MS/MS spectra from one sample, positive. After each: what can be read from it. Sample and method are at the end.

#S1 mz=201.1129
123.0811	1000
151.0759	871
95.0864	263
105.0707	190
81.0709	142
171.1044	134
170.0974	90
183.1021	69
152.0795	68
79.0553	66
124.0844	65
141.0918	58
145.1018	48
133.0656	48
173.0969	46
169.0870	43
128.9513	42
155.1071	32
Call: C10H17O4+; most likely C10H16O4 as [M+H]+. No structure assigned. Elutes at 7.5 min.
Peak formulas, by exact mass: 79.0553 C6H7+; 81.0709 C6H9+; 95.0864 C7H11+; 105.0707 C8H9+; 133.0656 C9H9O+; 141.0918 C8H13O2+; 151.0759 C9H11O2+; 169.0870 C9H13O3+; 183.1021 C10H15O3+
Ranked candidates for C10H16O4 [M+H]+: COC(=O)C1C(CC=O)CC(O)C1C: 13%; COC(=O)C1CC2CCC1C(O)C2O: 5%; 2-(4-methoxycarbonylcyclohexyl)acetic acid, COC(=O)C1CCC(CC(=O)O)CC1: 4%; methyl 5-(5-oxooxolan-2-yl)pentanoate, COC(=O)CCCCC1CCC(=O)O1: 3%; none of these: 75%

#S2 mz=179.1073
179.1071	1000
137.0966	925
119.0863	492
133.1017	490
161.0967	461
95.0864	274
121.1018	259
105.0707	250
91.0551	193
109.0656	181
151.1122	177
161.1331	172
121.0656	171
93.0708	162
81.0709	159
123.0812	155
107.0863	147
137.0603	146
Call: Composition C11H15O2+; not identified further. Elutes at 8.1 min.
Peak formulas, by exact mass: 81.0709 C6H9+; 91.0551 C7H7+; 93.0708 C7H9+; 95.0864 C7H11+; 105.0707 C8H9+; 107.0863 C8H11+; 109.0656 C7H9O+; 119.0863 C9H11+; 121.0656 C8H9O+; 137.0603 C8H9O2+; 151.1122 C10H15O+; 161.0967 C11H13O+; 179.1071 C11H15O2+ precursor

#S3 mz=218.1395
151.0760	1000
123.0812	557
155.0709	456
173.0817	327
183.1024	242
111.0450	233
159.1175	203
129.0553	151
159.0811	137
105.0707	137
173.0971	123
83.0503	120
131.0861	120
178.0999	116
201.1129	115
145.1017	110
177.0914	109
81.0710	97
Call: C10H20NO4+; most likely C10H16O4 as [M+NH4]+. No structure assigned. Elutes at 7.6 min.
Peak formulas, by exact mass: 81.0710 C6H9+; 83.0503 C5H7O+; 105.0707 C8H9+; 111.0450 C6H7O2+; 129.0553 C6H9O3+; 151.0760 C9H11O2+; 155.0709 C8H11O3+; 173.0817 C8H13O4+; 183.1024 C10H15O3+; 201.1129 C10H17O4+

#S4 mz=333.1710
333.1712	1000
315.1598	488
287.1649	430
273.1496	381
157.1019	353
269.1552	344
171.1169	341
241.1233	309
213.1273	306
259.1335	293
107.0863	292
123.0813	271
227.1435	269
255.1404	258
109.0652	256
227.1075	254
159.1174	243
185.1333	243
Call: Composition C19H25O5+; not identified further. Elutes at 7.7 min.
Peak formulas, by exact mass: 107.0863 C8H11+; 109.0652 C7H9O+; 157.1019 C12H13+; 159.1174 C12H15+; 171.1169 C13H15+; 185.1333 C14H17+; 213.1273 C15H17O+; 227.1075 C15H15O2+; 227.1435 C16H19O+; 241.1233 C16H17O2+; 255.1404 C17H19O2+; 259.1335 C16H19O3+; 269.1552 C18H21O2+; 273.1496 C17H21O3+; 287.1649 C18H23O3+; 315.1598 C19H23O4+; 333.1712 C19H25O5+ precursor

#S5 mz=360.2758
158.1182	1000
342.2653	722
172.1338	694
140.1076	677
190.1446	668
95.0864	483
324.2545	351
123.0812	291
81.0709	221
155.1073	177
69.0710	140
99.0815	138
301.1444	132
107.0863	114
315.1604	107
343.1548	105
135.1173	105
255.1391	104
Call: C19H38NO5+; most likely C19H37NO5 as [M+H]+. No structure assigned. Elutes at 7.6 min.
Peak formulas, by exact mass: 69.0710 C5H9+; 81.0709 C6H9+; 95.0864 C7H11+; 99.0815 C6H11O+; 107.0863 C8H11+; 135.1173 C10H15+; 140.1076 C8H14NO+; 155.1073 C9H15O2+; 158.1182 C8H16NO2+; 172.1338 C9H18NO2+; 190.1446 C9H20NO3+; 324.2545 C19H34NO3+; 342.2653 C19H36NO4+

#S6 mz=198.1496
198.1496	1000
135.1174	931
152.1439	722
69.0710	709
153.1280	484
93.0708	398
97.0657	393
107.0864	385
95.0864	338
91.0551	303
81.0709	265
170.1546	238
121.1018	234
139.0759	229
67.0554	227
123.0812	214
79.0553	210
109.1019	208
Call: Composition C11H20NO2+; not identified further. Elutes at 7.9 min.
Peak formulas, by exact mass: 67.0554 C5H7+; 69.0710 C5H9+; 79.0553 C6H7+; 81.0709 C6H9+; 91.0551 C7H7+; 93.0708 C7H9+; 95.0864 C7H11+; 97.0657 C6H9O+; 107.0864 C8H11+; 109.1019 C8H13+; 135.1174 C10H15+; 139.0759 C8H11O2+; 152.1439 C10H18N+; 153.1280 C10H17O+; 170.1546 C10H20NO+; 198.1496 C11H20NO2+ precursor
Ranked candidates: azacyclododecane-2,12-dione, O=C1CCCCCCCCCC(=O)N1 as [M+H]+: 9%; 11-amino-11-oxoundecanoic acid, NC(=O)CCCCCCCCCC(=O)O as [M+H-H2O]+ (in silico): 3%; none of these: 88%

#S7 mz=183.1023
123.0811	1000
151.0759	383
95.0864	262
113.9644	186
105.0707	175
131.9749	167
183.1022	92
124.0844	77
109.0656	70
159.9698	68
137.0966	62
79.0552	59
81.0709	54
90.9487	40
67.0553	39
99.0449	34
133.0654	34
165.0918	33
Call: Composition C10H15O3+; not identified further. Elutes at 7.7 min.
Peak formulas, by exact mass: 79.0552 C6H7+; 81.0709 C6H9+; 95.0864 C7H11+; 105.0707 C8H9+; 109.0656 C7H9O+; 151.0759 C9H11O2+; 183.1022 C10H15O3+ precursor

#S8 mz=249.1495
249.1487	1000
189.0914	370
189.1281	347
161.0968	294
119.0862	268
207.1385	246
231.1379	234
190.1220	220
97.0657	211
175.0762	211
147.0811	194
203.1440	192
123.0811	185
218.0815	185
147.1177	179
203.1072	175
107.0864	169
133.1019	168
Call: C15H21O3+; most likely C15H20O3 as [M+H]+. No structure assigned. Elutes at 8.0 min.
Peak formulas, by exact mass: 97.0657 C6H9O+; 107.0864 C8H11+; 119.0862 C9H11+; 147.0811 C10H11O+; 147.1177 C11H15+; 161.0968 C11H13O+; 175.0762 C11H11O2+; 189.0914 C12H13O2+; 189.1281 C13H17O+; 203.1072 C13H15O2+; 203.1440 C14H19O+; 207.1385 C13H19O2+; 231.1379 C15H19O2+; 249.1487 C15H21O3+ precursor

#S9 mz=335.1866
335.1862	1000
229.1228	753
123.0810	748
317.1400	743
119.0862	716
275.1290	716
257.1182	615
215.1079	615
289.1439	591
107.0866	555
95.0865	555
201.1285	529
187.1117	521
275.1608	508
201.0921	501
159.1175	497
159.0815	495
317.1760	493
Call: Composition C19H27O5+; not identified further. Elutes at 8.0 min.
Peak formulas, by exact mass: 95.0865 C7H11+; 107.0866 C8H11+; 119.0862 C9H11+; 159.0815 C11H11O+; 159.1175 C12H15+; 187.1117 C13H15O+; 201.0921 C13H13O2+; 201.1285 C14H17O+; 215.1079 C14H15O2+; 229.1228 C15H17O2+; 257.1182 C16H17O3+; 275.1290 C16H19O4+; 289.1439 C17H21O4+; 317.1760 C19H25O4+; 335.1862 C19H27O5+ precursor

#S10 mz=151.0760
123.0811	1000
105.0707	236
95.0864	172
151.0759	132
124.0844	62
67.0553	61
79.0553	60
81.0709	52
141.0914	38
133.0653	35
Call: Composition C9H11O2+; not identified further. Elutes at 7.6 min.
Peak formulas, by exact mass: 67.0553 C5H7+; 79.0553 C6H7+; 81.0709 C6H9+; 95.0864 C7H11+; 105.0707 C8H9+; 151.0759 C9H11O2+ precursor

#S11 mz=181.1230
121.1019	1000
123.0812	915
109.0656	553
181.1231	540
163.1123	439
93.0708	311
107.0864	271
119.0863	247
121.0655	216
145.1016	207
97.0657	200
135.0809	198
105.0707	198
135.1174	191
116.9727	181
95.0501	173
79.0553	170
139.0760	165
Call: Composition C11H17O2+; not identified further. Elutes at 7.8 min.
Peak formulas, by exact mass: 79.0553 C6H7+; 93.0708 C7H9+; 95.0501 C6H7O+; 97.0657 C6H9O+; 105.0707 C8H9+; 107.0864 C8H11+; 109.0656 C7H9O+; 119.0863 C9H11+; 121.0655 C8H9O+; 135.0809 C9H11O+; 135.1174 C10H15+; 139.0760 C8H11O2+; 145.1016 C11H13+; 163.1123 C11H15O+; 181.1231 C11H17O2+ precursor

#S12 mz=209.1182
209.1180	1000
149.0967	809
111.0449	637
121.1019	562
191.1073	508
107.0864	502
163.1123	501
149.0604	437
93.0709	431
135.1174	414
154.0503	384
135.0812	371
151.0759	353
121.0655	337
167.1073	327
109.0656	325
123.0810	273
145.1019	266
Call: Composition C12H17O3+; not identified further. Elutes at 7.8 min.
Peak formulas, by exact mass: 93.0709 C7H9+; 107.0864 C8H11+; 109.0656 C7H9O+; 111.0449 C6H7O2+; 121.0655 C8H9O+; 135.0812 C9H11O+; 135.1174 C10H15+; 145.1019 C11H13+; 149.0604 C9H9O2+; 149.0967 C10H13O+; 151.0759 C9H11O2+; 163.1123 C11H15O+; 167.1073 C10H15O2+; 191.1073 C12H15O2+; 209.1180 C12H17O3+ precursor

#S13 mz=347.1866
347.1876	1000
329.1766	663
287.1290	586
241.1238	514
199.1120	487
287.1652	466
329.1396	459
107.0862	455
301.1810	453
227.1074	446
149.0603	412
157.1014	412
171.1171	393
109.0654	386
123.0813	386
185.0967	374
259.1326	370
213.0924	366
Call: Composition C20H27O5+; not identified further. Elutes at 7.8 min.
Peak formulas, by exact mass: 107.0862 C8H11+; 109.0654 C7H9O+; 149.0603 C9H9O2+; 157.1014 C12H13+; 171.1171 C13H15+; 185.0967 C13H13O+; 199.1120 C14H15O+; 213.0924 C14H13O2+; 227.1074 C15H15O2+; 241.1238 C16H17O2+; 259.1326 C16H19O3+; 287.1290 C17H19O4+; 287.1652 C18H23O3+; 301.1810 C19H25O3+; 329.1766 C20H25O4+; 347.1876 C20H27O5+ precursor

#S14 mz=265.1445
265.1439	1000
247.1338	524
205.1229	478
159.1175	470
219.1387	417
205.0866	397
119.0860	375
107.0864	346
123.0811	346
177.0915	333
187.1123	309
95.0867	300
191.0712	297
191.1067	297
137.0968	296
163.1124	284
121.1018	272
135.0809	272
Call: Composition C15H21O4+; not identified further. Elutes at 8.1 min.
Peak formulas, by exact mass: 95.0867 C7H11+; 107.0864 C8H11+; 119.0860 C9H11+; 135.0809 C9H11O+; 159.1175 C12H15+; 163.1124 C11H15O+; 177.0915 C11H13O2+; 187.1123 C13H15O+; 191.0712 C11H11O3+; 191.1067 C12H15O2+; 205.0866 C12H13O3+; 205.1229 C13H17O2+; 219.1387 C14H19O2+; 247.1338 C15H19O3+; 265.1439 C15H21O4+ precursor

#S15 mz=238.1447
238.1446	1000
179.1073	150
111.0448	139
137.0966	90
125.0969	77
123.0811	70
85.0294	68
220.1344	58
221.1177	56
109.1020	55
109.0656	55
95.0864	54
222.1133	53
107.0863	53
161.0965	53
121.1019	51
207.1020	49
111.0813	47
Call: Composition C13H20NO3+; not identified further. Elutes at 7.7 min.
Peak formulas, by exact mass: 85.0294 C4H5O2+; 95.0864 C7H11+; 107.0863 C8H11+; 109.0656 C7H9O+; 109.1020 C8H13+; 111.0448 C6H7O2+; 111.0813 C7H11O+; 125.0969 C8H13O+; 161.0965 C11H13O+; 179.1073 C11H15O2+; 207.1020 C12H15O3+; 220.1344 C13H18NO2+; 221.1177 C13H17O3+; 222.1133 C12H16NO3+; 238.1446 C13H20NO3+ precursor

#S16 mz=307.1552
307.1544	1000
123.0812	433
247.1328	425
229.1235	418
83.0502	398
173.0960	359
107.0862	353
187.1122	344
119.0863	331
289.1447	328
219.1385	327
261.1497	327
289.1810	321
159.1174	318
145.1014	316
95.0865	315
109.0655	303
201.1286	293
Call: C17H23O5+; most likely C17H22O5 as [M+H]+. No structure assigned. Elutes at 8.0 min.
Peak formulas, by exact mass: 83.0502 C5H7O+; 95.0865 C7H11+; 107.0862 C8H11+; 109.0655 C7H9O+; 119.0863 C9H11+; 145.1014 C11H13+; 159.1174 C12H15+; 173.0960 C12H13O+; 187.1122 C13H15O+; 201.1286 C14H17O+; 219.1385 C14H19O2+; 229.1235 C15H17O2+; 247.1328 C15H19O3+; 261.1497 C16H21O3+; 289.1447 C17H21O4+; 307.1544 C17H23O5+ precursor

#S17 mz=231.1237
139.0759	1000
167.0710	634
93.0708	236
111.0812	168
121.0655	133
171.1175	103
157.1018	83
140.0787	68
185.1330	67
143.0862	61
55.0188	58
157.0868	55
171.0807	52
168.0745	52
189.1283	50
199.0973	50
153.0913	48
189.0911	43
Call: C11H19O5+; most likely C11H18O5 as [M+H]+. No structure assigned. Elutes at 8.1 min.
Peak formulas, by exact mass: 55.0188 C3H3O+; 93.0708 C7H9+; 111.0812 C7H11O+; 121.0655 C8H9O+; 139.0759 C8H11O2+; 153.0913 C9H13O2+; 157.0868 C8H13O3+; 167.0710 C9H11O3+; 199.0973 C10H15O4+
Ranked candidates for C11H18O5 [M+H]+: dimethyl 4-oxononanedioate, COC(=O)CCCCC(=O)CCC(=O)OC: 17%; none of these: 83%

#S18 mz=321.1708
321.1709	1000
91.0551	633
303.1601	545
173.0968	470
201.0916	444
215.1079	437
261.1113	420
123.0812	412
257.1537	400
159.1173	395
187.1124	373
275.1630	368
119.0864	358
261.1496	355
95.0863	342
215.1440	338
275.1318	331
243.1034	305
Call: C18H25O5+; most likely C18H24O5 as [M+H]+. No structure assigned. Elutes at 7.5 min.
Peak formulas, by exact mass: 91.0551 C7H7+; 95.0863 C7H11+; 119.0864 C9H11+; 159.1173 C12H15+; 173.0968 C12H13O+; 187.1124 C13H15O+; 201.0916 C13H13O2+; 215.1079 C14H15O2+; 215.1440 C15H19O+; 243.1034 C15H15O3+; 257.1537 C17H21O2+; 261.1113 C15H17O4+; 261.1496 C16H21O3+; 275.1318 C16H19O4+; 275.1630 C17H23O3+; 303.1601 C18H23O4+; 321.1709 C18H25O5+ precursor

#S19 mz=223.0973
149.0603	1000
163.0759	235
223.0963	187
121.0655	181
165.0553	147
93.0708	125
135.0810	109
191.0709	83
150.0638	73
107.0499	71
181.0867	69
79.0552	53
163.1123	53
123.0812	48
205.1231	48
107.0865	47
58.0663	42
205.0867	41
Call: Composition C12H15O4+; not identified further. Elutes at 7.5 min.
Peak formulas, by exact mass: 79.0552 C6H7+; 93.0708 C7H9+; 107.0499 C7H7O+; 107.0865 C8H11+; 121.0655 C8H9O+; 135.0810 C9H11O+; 149.0603 C9H9O2+; 163.0759 C10H11O2+; 165.0553 C9H9O3+; 181.0867 C10H13O3+; 191.0709 C11H11O3+; 205.0867 C12H13O3+; 223.0963 C12H15O4+ precursor

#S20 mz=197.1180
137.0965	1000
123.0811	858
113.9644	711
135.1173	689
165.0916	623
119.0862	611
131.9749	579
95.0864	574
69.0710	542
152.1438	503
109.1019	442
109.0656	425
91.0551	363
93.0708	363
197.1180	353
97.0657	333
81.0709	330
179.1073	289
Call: Composition C11H17O3+; not identified further. Elutes at 7.9 min.
Peak formulas, by exact mass: 69.0710 C5H9+; 81.0709 C6H9+; 91.0551 C7H7+; 93.0708 C7H9+; 95.0864 C7H11+; 97.0657 C6H9O+; 109.0656 C7H9O+; 109.1019 C8H13+; 119.0862 C9H11+; 135.1173 C10H15+; 165.0916 C10H13O2+; 179.1073 C11H15O2+; 197.1180 C11H17O3+ precursor

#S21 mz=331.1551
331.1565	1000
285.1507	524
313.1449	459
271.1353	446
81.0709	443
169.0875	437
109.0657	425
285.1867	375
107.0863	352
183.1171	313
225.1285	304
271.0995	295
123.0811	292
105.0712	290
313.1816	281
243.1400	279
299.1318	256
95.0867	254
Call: Composition C19H23O5+; not identified further. Possibly formed in the source. Elutes at 7.5 min.
Peak formulas, by exact mass: 81.0709 C6H9+; 95.0867 C7H11+; 105.0712 C8H9+; 107.0863 C8H11+; 109.0657 C7H9O+; 169.0875 C9H13O3+; 183.1171 C14H15+; 225.1285 C16H17O+; 243.1400 C16H19O2+; 271.0995 C16H15O4+; 271.1353 C17H19O3+; 285.1507 C18H21O3+; 299.1318 C18H19O4+; 313.1449 C19H21O4+; 331.1565 C19H23O5+ precursor

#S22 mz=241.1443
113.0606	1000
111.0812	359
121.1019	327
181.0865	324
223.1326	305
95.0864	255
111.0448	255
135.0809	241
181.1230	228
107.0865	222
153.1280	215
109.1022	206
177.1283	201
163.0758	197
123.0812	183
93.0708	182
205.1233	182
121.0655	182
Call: C13H21O4+; most likely C13H20O4 as [M+H]+. No structure assigned. Elutes at 8.1 min.
Peak formulas, by exact mass: 93.0708 C7H9+; 95.0864 C7H11+; 107.0865 C8H11+; 109.1022 C8H13+; 111.0448 C6H7O2+; 111.0812 C7H11O+; 113.0606 C6H9O2+; 121.0655 C8H9O+; 135.0809 C9H11O+; 153.1280 C10H17O+; 163.0758 C10H11O2+; 177.1283 C12H17O+; 181.0865 C10H13O3+; 181.1230 C11H17O2+; 205.1233 C13H17O2+; 223.1326 C13H19O3+

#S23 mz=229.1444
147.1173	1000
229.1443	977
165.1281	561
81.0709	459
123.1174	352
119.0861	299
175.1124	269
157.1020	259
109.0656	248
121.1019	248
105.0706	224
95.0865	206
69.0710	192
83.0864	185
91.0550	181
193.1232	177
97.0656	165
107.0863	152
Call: Tentative: FA 12:2;O2 (C12H20O4, [M+H]+). The places of the oxygens and of any double bond are not determined. (fatty acid). Elutes at 7.6 min.
Peak formulas, by exact mass: 69.0710 C5H9+; 81.0709 C6H9+; 83.0864 C6H11+; 91.0550 C7H7+; 95.0865 C7H11+; 97.0656 C6H9O+; 105.0706 C8H9+; 107.0863 C8H11+; 109.0656 C7H9O+; 119.0861 C9H11+; 123.1174 C9H15+; 147.1173 C11H15+; 157.1020 C12H13+; 165.1281 C11H17O+; 175.1124 C12H15O+; 193.1232 C12H17O2+; 229.1443 C12H21O4+ precursor

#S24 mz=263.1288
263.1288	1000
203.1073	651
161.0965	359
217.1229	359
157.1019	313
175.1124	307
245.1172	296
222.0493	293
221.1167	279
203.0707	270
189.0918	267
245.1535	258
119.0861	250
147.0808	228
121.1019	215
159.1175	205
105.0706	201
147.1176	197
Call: Composition C15H19O4+; not identified further. Elutes at 7.8 min.
Peak formulas, by exact mass: 105.0706 C8H9+; 119.0861 C9H11+; 147.0808 C10H11O+; 147.1176 C11H15+; 157.1019 C12H13+; 159.1175 C12H15+; 161.0965 C11H13O+; 175.1124 C12H15O+; 189.0918 C12H13O2+; 203.0707 C12H11O3+; 203.1073 C13H15O2+; 217.1229 C14H17O2+; 221.1167 C13H17O3+; 245.1172 C15H17O3+; 263.1288 C15H19O4+ precursor

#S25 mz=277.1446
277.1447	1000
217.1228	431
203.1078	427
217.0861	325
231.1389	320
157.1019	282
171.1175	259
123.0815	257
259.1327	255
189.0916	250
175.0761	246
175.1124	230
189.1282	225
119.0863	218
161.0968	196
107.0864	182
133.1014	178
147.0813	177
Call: Composition C16H21O4+; not identified further. Elutes at 7.9 min.
Peak formulas, by exact mass: 107.0864 C8H11+; 119.0863 C9H11+; 147.0813 C10H11O+; 157.1019 C12H13+; 161.0968 C11H13O+; 171.1175 C13H15+; 175.0761 C11H11O2+; 175.1124 C12H15O+; 189.0916 C12H13O2+; 189.1282 C13H17O+; 203.1078 C13H15O2+; 217.0861 C13H13O3+; 217.1228 C14H17O2+; 231.1389 C15H19O2+; 259.1327 C16H19O3+; 277.1447 C16H21O4+ precursor

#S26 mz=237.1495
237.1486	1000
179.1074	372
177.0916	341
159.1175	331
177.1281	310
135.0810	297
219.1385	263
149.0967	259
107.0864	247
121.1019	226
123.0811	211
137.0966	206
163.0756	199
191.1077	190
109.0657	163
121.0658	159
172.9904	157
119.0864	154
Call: C14H21O3+; most likely C14H20O3 as [M+H]+. No structure assigned. Elutes at 7.9 min.
Peak formulas, by exact mass: 107.0864 C8H11+; 109.0657 C7H9O+; 119.0864 C9H11+; 121.0658 C8H9O+; 135.0810 C9H11O+; 149.0967 C10H13O+; 159.1175 C12H15+; 163.0756 C10H11O2+; 177.0916 C11H13O2+; 177.1281 C12H17O+; 179.1074 C11H15O2+; 191.1077 C12H15O2+; 219.1385 C14H19O2+; 237.1486 C14H21O3+ precursor
Ranked candidates for C14H20O3 [M+H]+: CC(=O)C=C(C)C12OOC(C=C1C)CC2(C)C: 6%; foedanolide, CCCCC1C(=O)C(C)=C(C)C12CCC(=O)O2: 6%; none of these: 88%

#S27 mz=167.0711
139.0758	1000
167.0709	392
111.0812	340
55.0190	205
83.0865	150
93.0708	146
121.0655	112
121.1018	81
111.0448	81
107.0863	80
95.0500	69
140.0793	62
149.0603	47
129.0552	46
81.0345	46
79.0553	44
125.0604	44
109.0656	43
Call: Composition C9H11O3+; not identified further. Elutes at 8.1 min.
Peak formulas, by exact mass: 55.0190 C3H3O+; 79.0553 C6H7+; 81.0345 C5H5O+; 83.0865 C6H11+; 93.0708 C7H9+; 95.0500 C6H7O+; 109.0656 C7H9O+; 111.0448 C6H7O2+; 111.0812 C7H11O+; 121.0655 C8H9O+; 125.0604 C7H9O2+; 129.0552 C6H9O3+; 139.0758 C8H11O2+; 149.0603 C9H9O2+; 167.0709 C9H11O3+ precursor

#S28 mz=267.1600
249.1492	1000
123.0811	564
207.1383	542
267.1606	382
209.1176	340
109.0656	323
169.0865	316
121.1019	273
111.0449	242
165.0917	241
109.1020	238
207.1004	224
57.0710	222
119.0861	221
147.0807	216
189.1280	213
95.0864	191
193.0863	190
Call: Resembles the [M+H]+ spectrum of parthenolide (C=C1C(=O)OC2C1CCC(C)=CCCC1(C)OC21, m/z 249.1485); the precursor differs by +H2O. Ion formula C15H23O4+. The formula is firmer than the structure. Elutes at 8.0 min.
Peak formulas, by exact mass: 95.0864 C7H11+; 109.0656 C7H9O+; 109.1020 C8H13+; 119.0861 C9H11+; 147.0807 C10H11O+; 165.0917 C10H13O2+; 169.0865 C9H13O3+; 189.1280 C13H17O+; 193.0863 C11H13O3+; 207.1004 C12H15O3+; 207.1383 C13H19O2+; 209.1176 C12H17O3+; 249.1492 C15H21O3+; 267.1606 C15H23O4+ precursor

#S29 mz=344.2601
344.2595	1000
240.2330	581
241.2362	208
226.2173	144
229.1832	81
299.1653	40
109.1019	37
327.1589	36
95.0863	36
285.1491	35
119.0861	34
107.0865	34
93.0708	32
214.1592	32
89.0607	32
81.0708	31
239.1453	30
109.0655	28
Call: Composition C22H34NO2+; not identified further. Elutes at 7.6 min.
Peak formulas, by exact mass: 81.0708 C6H9+; 93.0708 C7H9+; 95.0863 C7H11+; 107.0865 C8H11+; 109.0655 C7H9O+; 109.1019 C8H13+; 119.0861 C9H11+; 214.1592 C15H20N+; 226.2173 C14H28NO+; 240.2330 C15H30NO+; 344.2595 C22H34NO2+ precursor

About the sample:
Listed for the study as a whole: Synechococcus, environmental samples
Acquired on: Q Exactive
Method: Pos mode, MS2
Data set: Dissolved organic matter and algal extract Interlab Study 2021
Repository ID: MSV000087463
